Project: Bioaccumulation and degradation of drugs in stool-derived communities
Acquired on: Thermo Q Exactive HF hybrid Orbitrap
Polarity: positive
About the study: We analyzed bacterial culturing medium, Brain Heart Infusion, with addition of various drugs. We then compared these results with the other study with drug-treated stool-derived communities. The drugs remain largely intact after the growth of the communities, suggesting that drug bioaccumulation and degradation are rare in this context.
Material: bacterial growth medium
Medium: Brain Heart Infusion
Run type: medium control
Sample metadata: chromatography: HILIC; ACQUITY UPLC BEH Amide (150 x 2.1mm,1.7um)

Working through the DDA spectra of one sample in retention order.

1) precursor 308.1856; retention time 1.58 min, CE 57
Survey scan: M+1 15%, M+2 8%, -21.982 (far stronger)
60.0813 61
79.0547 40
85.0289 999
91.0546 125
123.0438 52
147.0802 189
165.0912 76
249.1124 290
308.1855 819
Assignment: The ion is C17H26NO4+. (p = 1.00).
Annotated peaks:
- 308.1855: C17H26NO4+ precursor
- 249.1124: C14H17O4+
- 165.0912: C10H13O2+
- 147.0802: C10H11O+
- 123.0438: C7H7O2+
- 91.0546: C7H7+
- 85.0289: C4H5O2+
- 60.0813: C3H10N+

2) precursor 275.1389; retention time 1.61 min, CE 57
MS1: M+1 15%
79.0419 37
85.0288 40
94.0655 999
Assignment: Tentative composition C15H19N2O3+. (p = 0.50).
Annotated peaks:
- 94.0655: C6H8N+

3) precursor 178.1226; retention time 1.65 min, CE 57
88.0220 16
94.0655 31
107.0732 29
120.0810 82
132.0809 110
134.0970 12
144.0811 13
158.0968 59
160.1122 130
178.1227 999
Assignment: C11H16NO+; most likely C11H15NO as [M+H]+. No structure assigned. Likely class: Pyridines and derivatives. (p = 0.83).
Annotated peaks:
- 178.1227: C11H16NO+ precursor
- 160.1122: C11H14N+
- 144.0811: C10H10N+
- 134.0970: C9H12N+
- 132.0809: C9H10N+
- 120.0810: C8H10N+
- 107.0732: C7H9N+•
- 94.0655: C6H8N+

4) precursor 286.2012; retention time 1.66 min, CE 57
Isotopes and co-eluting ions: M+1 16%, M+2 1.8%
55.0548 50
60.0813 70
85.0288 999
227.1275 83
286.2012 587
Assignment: The ion is C15H28NO4+. Likely class: Fatty Acyls. (p = 1.00).
Annotated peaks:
- 286.2012: C15H28NO4+ precursor
- 227.1275: C12H19O4+
- 85.0288: C4H5O2+
- 60.0813: C3H10N+
- 55.0548: C4H7+

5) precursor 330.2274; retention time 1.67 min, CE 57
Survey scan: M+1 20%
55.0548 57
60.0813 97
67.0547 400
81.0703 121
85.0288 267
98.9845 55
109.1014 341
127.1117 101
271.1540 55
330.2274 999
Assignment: Fragments are those of a acylcarnitine. Mass fits CAR 10:1;O, C17H31NO5, as [M+H]+.
Annotated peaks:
- 330.2274: C17H32NO5+ precursor
- 271.1540: C14H23O5+
- 127.1117: C8H15O+
- 109.1014: C8H13+
- 85.0288: C4H5O2+
- 81.0703: C6H9+
- 67.0547: C5H7+
- 60.0813: C3H10N+
- 55.0548: C4H7+

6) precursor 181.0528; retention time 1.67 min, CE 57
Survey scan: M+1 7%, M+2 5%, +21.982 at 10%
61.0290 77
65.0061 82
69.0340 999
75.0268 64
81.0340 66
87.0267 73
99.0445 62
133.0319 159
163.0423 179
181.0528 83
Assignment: C6H13O4S+; most likely C6H12O4S as [M+H]+. No structure assigned. (p = 0.70).
Annotated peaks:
- 181.0528: C6H13O4S+ precursor
- 163.0423: C6H11O3S+
- 133.0319: C5H9O2S+
- 99.0445: C5H7O2+
- 87.0267: C4H7S+
- 81.0340: C5H5O+
- 75.0268: C3H7S+
- 69.0340: C4H5O+
- 65.0061: CH5OS+
- 61.0290: C2H5O2+

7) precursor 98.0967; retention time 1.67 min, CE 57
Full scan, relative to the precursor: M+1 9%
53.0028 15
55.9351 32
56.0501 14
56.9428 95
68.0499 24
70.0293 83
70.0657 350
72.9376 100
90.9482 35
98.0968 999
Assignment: The ion is C6H12N+. (p = 0.90).
Structure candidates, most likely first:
- epolamine, OCCN1CCCC1 as [M+H-H2O]+ 0.16
- 1-ethyl-3,4-dihydro-2H-pyrrol-1-ium, CC[N+]1=CCCC1 as [M]+ 0.03
- 1-ethylpyrrolidin-2-ol, CCN1CCCC1O as [M+H-H2O]+ 0.03
- other 0.78
Annotated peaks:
- 98.0968: C6H12N+ precursor
- 70.0657: C4H8N+
- 68.0499: C4H6N+

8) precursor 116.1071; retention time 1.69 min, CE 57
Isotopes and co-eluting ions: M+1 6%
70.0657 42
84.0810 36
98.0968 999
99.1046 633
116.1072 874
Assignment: The ion is C6H14NO+. (p = 1.00).
Annotated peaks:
- 116.1072: C6H14NO+ precursor
- 98.0968: C6H12N+
- 70.0657: C4H8N+

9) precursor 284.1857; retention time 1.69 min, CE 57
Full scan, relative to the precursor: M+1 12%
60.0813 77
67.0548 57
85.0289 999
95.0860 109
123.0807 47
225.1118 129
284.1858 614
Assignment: CAR 8:2, C15H25NO4, [M+H]+; acylcarnitine by its class-specific fragments. Double-bond position and branching are not determined.
Annotated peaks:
- 284.1858: C15H26NO4+ precursor
- 225.1118: C12H17O4+
- 123.0807: C8H11O+
- 95.0860: C7H11+
- 85.0289: C4H5O2+
- 67.0548: C5H7+
- 60.0813: C3H10N+

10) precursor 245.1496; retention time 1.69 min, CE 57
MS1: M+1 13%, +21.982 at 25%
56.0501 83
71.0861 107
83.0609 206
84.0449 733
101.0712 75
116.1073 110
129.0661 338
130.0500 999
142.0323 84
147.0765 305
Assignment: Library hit: CCCCCC(=O)NC(CCC(N)=O)C(=O)O; C11H20N2O4; [M+H]+.
Annotated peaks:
- 147.0765: C5H11N2O3+
- 130.0500: C5H8NO3+
- 129.0661: C5H9N2O2+
- 116.1073: C6H14NO+
- 101.0712: C4H9N2O+
- 84.0449: C4H6NO+
- 83.0609: C4H7N2+
- 71.0861: C5H11+

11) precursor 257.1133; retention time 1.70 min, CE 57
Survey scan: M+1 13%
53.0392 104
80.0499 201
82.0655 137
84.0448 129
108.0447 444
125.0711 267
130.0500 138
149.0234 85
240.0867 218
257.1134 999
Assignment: The ion is C11H17N2O5+. (p = 1.00).
Structure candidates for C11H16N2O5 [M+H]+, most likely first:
- 1-(beta-Ribofuranosyl)-1,4-dihydronicotinamide, NC(=O)C1=CN(C2OC(CO)C(O)C2O)C=CC1 0.52
- other 0.48
Annotated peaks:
- 257.1134: C11H17N2O5+ precursor
- 240.0867: C11H14NO5+
- 149.0234: C8H5O3+
- 130.0500: C5H8NO3+
- 125.0711: C6H9N2O+
- 108.0447: C6H6NO+
- 84.0448: C4H6NO+
- 82.0655: C5H8N+
- 80.0499: C5H6N+
- 53.0392: C4H5+

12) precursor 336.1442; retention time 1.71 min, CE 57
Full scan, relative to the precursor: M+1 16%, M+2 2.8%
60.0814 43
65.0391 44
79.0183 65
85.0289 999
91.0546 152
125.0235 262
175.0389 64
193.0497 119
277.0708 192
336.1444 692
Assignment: The ion is C17H22NO6+. (p = 0.94).
Annotated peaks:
- 336.1444: C17H22NO6+ precursor
- 277.0708: C14H13O6+
- 193.0497: C10H9O4+
- 175.0389: C10H7O3+
- 125.0235: C6H5O3+
- 91.0546: C7H7+
- 85.0289: C4H5O2+
- 79.0183: C5H3O+
- 65.0391: C5H5+
- 60.0814: C3H10N+

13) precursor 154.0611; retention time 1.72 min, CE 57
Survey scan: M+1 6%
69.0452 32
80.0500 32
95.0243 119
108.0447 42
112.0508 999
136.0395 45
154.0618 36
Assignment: The ion is C6H8N3O2+. (p = 1.00).
Annotated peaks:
- 154.0618: C6H8N3O2+ precursor
- 112.0508: C4H6N3O+
- 95.0243: C4H3N2O+

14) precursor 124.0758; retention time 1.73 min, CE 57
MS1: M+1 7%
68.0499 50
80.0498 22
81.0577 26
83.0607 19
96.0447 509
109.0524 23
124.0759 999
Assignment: The ion is C7H10NO+. (p = 1.00).
Annotated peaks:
- 124.0759: C7H10NO+ precursor
- 96.0447: C5H6NO+
- 80.0498: C5H6N+
- 68.0499: C4H6N+

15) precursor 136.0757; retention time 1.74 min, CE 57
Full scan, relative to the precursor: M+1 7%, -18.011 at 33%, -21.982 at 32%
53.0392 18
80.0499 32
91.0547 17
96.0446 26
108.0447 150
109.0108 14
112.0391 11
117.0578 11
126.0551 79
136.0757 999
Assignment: The ion is C8H10NO+. (p = 1.00).
Annotated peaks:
- 136.0757: C8H10NO+ precursor
- 108.0447: C6H6NO+
- 96.0446: C5H6NO+
- 91.0547: C7H7+
- 80.0499: C5H6N+
- 53.0392: C4H5+

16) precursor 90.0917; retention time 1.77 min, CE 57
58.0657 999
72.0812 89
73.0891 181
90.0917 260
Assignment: C4H12NO+; most likely C4H11NO as [M+H]+. No structure assigned. (p = 0.96).
Structure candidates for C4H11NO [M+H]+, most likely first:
- Diethylhydroxylamine, CCN(O)CC 0.23
- other 0.77
Annotated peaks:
- 90.0917: C4H12NO+ precursor
- 72.0812: C4H10N+
- 58.0657: C3H8N+

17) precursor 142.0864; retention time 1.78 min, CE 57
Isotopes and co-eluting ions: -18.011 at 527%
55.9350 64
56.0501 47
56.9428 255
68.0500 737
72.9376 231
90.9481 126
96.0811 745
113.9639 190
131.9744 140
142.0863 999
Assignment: The ion is C7H12NO2+. Likely class: Carboxylic acids and derivatives. (p = 1.00).
Annotated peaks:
- 142.0863: C7H12NO2+ precursor
- 96.0811: C6H10N+
- 68.0500: C4H6N+
- 56.0501: C3H6N+

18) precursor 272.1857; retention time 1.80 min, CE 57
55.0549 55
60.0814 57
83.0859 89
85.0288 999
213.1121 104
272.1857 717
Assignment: Lipid: CAR 7:1 (C14H25NO4, [M+H]+).
Annotated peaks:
- 272.1857: C14H26NO4+ precursor
- 213.1121: C11H17O4+
- 85.0288: C4H5O2+
- 83.0859: C6H11+
- 60.0814: C3H10N+
- 55.0549: C4H7+

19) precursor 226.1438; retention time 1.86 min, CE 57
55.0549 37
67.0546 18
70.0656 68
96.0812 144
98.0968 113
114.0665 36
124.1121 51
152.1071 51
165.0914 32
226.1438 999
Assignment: C12H20NO3+; most likely C12H19NO3 as [M+H]+. No structure assigned. (p = 0.84).
Annotated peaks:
- 226.1438: C12H20NO3+ precursor
- 165.0914: C10H13O2+
- 152.1071: C9H14NO+
- 124.1121: C8H14N+
- 98.0968: C6H12N+
- 96.0812: C6H10N+
- 70.0656: C4H8N+
- 67.0546: C5H7+
- 55.0549: C4H7+

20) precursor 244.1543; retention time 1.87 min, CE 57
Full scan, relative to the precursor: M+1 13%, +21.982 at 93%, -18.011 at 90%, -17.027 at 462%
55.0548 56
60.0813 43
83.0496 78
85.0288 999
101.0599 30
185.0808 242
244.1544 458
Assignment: Lipid CAR 5:1 (C12H22NO4, [M]+), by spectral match. (acylcarnitine).
Annotated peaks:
- 244.1544: C12H22NO4+ precursor
- 185.0808: C9H13O4+
- 101.0599: C5H9O2+
- 85.0288: C4H5O2+
- 83.0496: C5H7O+
- 60.0813: C3H10N+
- 55.0548: C4H7+

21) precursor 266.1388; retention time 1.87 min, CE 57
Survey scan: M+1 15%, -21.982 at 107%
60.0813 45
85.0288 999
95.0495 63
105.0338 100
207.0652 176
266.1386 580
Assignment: The ion is C14H20NO4+. (p = 1.00).
Annotated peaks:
- 266.1386: C14H20NO4+ precursor
- 207.0652: C11H11O4+
- 105.0338: C7H5O+
- 95.0495: C6H7O+
- 85.0288: C4H5O2+
- 60.0813: C3H10N+

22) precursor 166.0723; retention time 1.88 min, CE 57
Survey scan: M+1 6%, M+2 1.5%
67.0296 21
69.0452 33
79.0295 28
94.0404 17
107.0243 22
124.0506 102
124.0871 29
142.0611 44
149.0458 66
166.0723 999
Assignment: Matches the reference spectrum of 7-MeG. Formula C6H7N5O, ion [M+H]+, structure Cn1cnc2[nH]c(=N)nc(O)c21. Belongs to Imidazopyrimidines.
Annotated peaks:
- 166.0723: C6H8N5O+ precursor
- 149.0458: C6H5N4O+
- 124.0506: C5H6N3O+
- 107.0243: C5H3N2O+
- 94.0404: C4H4N3+
- 79.0295: C4H3N2+
- 69.0452: C3H5N2+
- 67.0296: C3H3N2+

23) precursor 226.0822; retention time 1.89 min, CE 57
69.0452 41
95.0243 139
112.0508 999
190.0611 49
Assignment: The ion is C9H12N3O4+. Likely class: Diazines. (p = 1.00).
Structure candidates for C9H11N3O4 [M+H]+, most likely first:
- 3'-deoxy-3',4'-didehydro-cytidine, Nc1ccn(C2OC(CO)=CC2O)c(=O)n1 0.16
- Ancitabine, N=c1ccn2c(n1)OC1C(O)C(CO)OC12 0.15
- Nc1ccn(C2CC(O)C(C=O)O2)c(=O)n1 0.11
- other 0.58
Annotated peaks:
- 190.0611: C9H8N3O2+
- 112.0508: C4H6N3O+
- 95.0243: C4H3N2O+
- 69.0452: C3H5N2+

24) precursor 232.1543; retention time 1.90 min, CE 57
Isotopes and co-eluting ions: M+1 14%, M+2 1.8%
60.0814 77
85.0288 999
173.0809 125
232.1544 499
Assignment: The ion is C11H22NO4+. Likely class: Fatty Acyls. (p = 1.00).
Annotated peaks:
- 232.1544: C11H22NO4+ precursor
- 173.0809: C8H13O4+
- 85.0288: C4H5O2+
- 60.0814: C3H10N+

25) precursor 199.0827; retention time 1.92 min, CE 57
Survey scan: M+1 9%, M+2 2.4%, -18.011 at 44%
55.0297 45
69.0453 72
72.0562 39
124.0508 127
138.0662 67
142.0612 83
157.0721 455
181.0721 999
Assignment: C7H11N4O3+; most likely C7H10N4O3 as [M+H]+. No structure assigned. Likely class: Organonitrogen compounds. (p = 0.99).
Structure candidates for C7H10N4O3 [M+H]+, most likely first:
- 5-Acetylamino-6-amino-3-methyluracil, CC(=O)Nc1c(N)[nH]c(=O)n(C)c1=O 0.30
- 6-amino-5[N-methylformylamino]-1-methyluracil, CC(=O)Nc1c(O)nc(=O)n(C)c1N 0.05
- 2-hydroxy-1,7-dimethyl-3,9-dihydro-2H-purine-6,8-dione, CN1C(=O)c2c([nH]c(=O)n2C)NC1O 0.04
- other 0.61
Annotated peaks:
- 181.0721: C7H9N4O2+
- 157.0721: C5H9N4O2+
- 142.0612: C5H8N3O2+
- 138.0662: C6H8N3O+
- 124.0508: C5H6N3O+
- 69.0453: C3H5N2+
- 55.0297: C2H3N2+

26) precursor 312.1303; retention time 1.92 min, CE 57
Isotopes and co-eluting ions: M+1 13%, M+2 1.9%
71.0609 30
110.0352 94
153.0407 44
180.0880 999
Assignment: [M+H]+ of N2,N2-Dimethylguanosine (C12H17N5O5); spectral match. CN(C)c1nc(=O)c2ncn(C3OC(CO)C(O)C3O)c2[nH]1. Belongs to Nucleosides, nucleotides, and analogues / Purine nucleosides.
Annotated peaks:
- 180.0880: C7H10N5O+
- 153.0407: C5H5N4O2+
- 110.0352: C4H4N3O+
- 71.0609: C3H7N2+

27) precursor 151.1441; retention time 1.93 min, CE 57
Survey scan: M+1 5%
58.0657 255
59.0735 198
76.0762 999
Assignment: The ion is C6H19N2O2+. Likely class: Organonitrogen compounds. (p = 1.00).
Annotated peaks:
- 76.0762: C3H10NO+
- 58.0657: C3H8N+

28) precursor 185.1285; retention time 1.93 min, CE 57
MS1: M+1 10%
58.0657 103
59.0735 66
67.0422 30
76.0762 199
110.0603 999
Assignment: Tentative composition C9H17N2O2+. (p = 0.81).
Annotated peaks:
- 110.0603: C6H8NO+
- 76.0762: C3H10NO+
- 58.0657: C3H8N+

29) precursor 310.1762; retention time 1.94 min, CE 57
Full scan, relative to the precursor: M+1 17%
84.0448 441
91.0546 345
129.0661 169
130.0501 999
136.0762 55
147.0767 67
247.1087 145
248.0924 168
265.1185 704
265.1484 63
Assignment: Tentative composition C15H24N3O4+. (p = 0.68).
Annotated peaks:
- 265.1185: C13H17N2O4+
- 247.1087: C13H15N2O3+
- 147.0767: C5H11N2O3+
- 136.0762: C8H10NO+
- 130.0501: C5H8NO3+
- 129.0661: C5H9N2O2+
- 91.0546: C7H7+
- 84.0448: C4H6NO+

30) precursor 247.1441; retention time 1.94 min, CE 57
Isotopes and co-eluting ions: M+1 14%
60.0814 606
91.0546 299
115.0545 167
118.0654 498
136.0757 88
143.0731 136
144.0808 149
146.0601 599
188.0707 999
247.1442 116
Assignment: Hypaphorine, C14H19N2O2, [M]+, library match (level 2). SMILES c1cccc2c(CC(C(=O)O)[N+](C)(C)C)c[nH]c12. Belongs to Organic acids and derivatives > Carboxylic acids and derivatives.
Annotated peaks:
- 247.1442: C14H19N2O2+ precursor
- 188.0707: C11H10NO2+
- 146.0601: C9H8NO+
- 144.0808: C10H10N+
- 143.0731: C10H9N+•
- 118.0654: C8H8N+
- 115.0545: C9H7+
- 91.0546: C7H7+
- 60.0814: C3H10N+ protonated trimethylamine

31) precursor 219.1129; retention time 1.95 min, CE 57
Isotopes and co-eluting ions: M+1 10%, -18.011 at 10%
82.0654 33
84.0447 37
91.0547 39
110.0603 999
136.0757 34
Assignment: The ion is C12H15N2O2+. May be an in-source fragment. (p = 0.97).
Annotated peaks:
- 110.0603: C6H8NO+

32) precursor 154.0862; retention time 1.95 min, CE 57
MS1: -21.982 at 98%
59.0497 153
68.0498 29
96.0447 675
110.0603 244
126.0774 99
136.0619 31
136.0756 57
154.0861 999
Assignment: The ion is C8H12NO2+. (p = 1.00).
Annotated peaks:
- 154.0861: C8H12NO2+ precursor
- 136.0756: C8H10NO+
- 110.0603: C6H8NO+
- 96.0447: C5H6NO+
- 68.0498: C4H6N+
- 59.0497: C3H7O+

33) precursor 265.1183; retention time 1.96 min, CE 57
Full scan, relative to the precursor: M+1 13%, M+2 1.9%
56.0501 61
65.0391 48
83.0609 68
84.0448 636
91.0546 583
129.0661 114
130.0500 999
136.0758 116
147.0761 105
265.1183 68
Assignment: Phenylacetylglutamine, C13H16N2O4, [M+H]+, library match (level 2). SMILES NC(=O)CCC(NC(=O)Cc1ccccc1)C(=O)O Possibly an in-source product of 29.
Annotated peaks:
- 265.1183: C13H17N2O4+ precursor
- 147.0761: C5H11N2O3+
- 136.0758: C8H10NO+
- 130.0500: C5H8NO3+
- 129.0661: C5H9N2O2+
- 91.0546: C7H7+ benzyl/tropylium
- 84.0448: C4H6NO+
- 83.0609: C4H7N2+
- 56.0501: C3H6N+

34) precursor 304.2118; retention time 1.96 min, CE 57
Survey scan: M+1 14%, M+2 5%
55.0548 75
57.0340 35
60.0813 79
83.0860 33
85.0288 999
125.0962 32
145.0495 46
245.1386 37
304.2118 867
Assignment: Fragments are those of a acylcarnitine. Mass fits CAR 8:0;O, C15H29NO5, as [M+H]+.
Annotated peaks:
- 304.2118: C15H30NO5+ precursor
- 145.0495: C6H9O4+
- 85.0288: C4H5O2+
- 60.0813: C3H10N+
- 55.0548: C4H7+

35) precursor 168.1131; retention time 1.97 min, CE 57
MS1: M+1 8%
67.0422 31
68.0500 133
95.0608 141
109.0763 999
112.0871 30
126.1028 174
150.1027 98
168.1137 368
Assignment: C8H14N3O+; most likely C8H13N3O as [M+H]+. No structure assigned. (p = 0.98).
Structure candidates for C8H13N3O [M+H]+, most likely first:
- N-[2-(1-methylimidazol-4-yl)ethyl]acetamide, CC(=O)NCCc1cn(C)cn1 0.17
- CC(=O)N(C)CCc1c[nH]cn1 (in silico) 0.12
- N-[2-(2-methyl-1H-imidazol-5-yl)ethyl]acetamide, CC(=O)NCCc1cnc(C)[nH]1 0.09
- other 0.62
Annotated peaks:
- 168.1137: C8H14N3O+ precursor
- 150.1027: C8H12N3+
- 126.1028: C6H12N3+
- 109.0763: C6H9N2+
- 95.0608: C5H7N2+
- 68.0500: C4H6N+

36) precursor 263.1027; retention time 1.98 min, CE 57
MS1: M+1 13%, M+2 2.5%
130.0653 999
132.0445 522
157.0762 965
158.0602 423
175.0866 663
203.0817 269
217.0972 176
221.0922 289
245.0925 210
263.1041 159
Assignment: C13H15N2O4+; most likely C13H14N2O4 as [M+H]+. No structure assigned. Likely class: Indoles and derivatives. (p = 0.96).
Structure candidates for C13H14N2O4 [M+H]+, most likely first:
- CC(=O)N1C(C(=O)O)CC2(O)c3ccccc3NC12 0.40
- 2-acetamido-3-(2-oxo-1,3-dihydroindol-3-yl)propanoic acid, CC(=O)NC(CC1C(=O)Nc2ccccc21)C(=O)O 0.16
- other 0.44
Annotated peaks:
- 263.1041: C13H15N2O4+ precursor
- 245.0925: C13H13N2O3+
- 221.0922: C11H13N2O3+
- 217.0972: C12H13N2O2+
- 203.0817: C11H11N2O2+
- 175.0866: C10H11N2O+
- 158.0602: C10H8NO+
- 157.0762: C10H9N2+
- 132.0445: C8H6NO+
- 130.0653: C9H8N+

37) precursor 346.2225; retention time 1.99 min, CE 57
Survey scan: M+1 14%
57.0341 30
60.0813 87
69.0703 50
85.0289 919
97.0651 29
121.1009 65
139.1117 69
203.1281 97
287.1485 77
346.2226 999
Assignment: Fragments are those of a acylcarnitine. Mass fits CAR 10:1;O2, C17H31NO6, as [M+H]+.
Annotated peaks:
- 346.2226: C17H32NO6+ precursor
- 203.1281: C10H19O4+
- 139.1117: C9H15O+
- 121.1009: C9H13+
- 85.0289: C4H5O2+
- 69.0703: C5H9+
- 60.0813: C3H10N+

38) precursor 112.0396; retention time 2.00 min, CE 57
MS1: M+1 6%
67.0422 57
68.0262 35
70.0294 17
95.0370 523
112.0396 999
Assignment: The ion is C5H6NO2+. (p = 1.00).
Structure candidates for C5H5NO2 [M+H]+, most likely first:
- 1-oxidopyridin-1-ium-3-ol, [O-][n+]1cccc(O)c1 0.15
- N-pyran-4-ylidenehydroxylamine, ON=c1ccocc1 0.09
- [O-][n+]1ccc(O)cc1 (in silico) 0.08
- other 0.68
Annotated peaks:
- 112.0396: C5H6NO2+ precursor
- 95.0370: C5H5NO+•
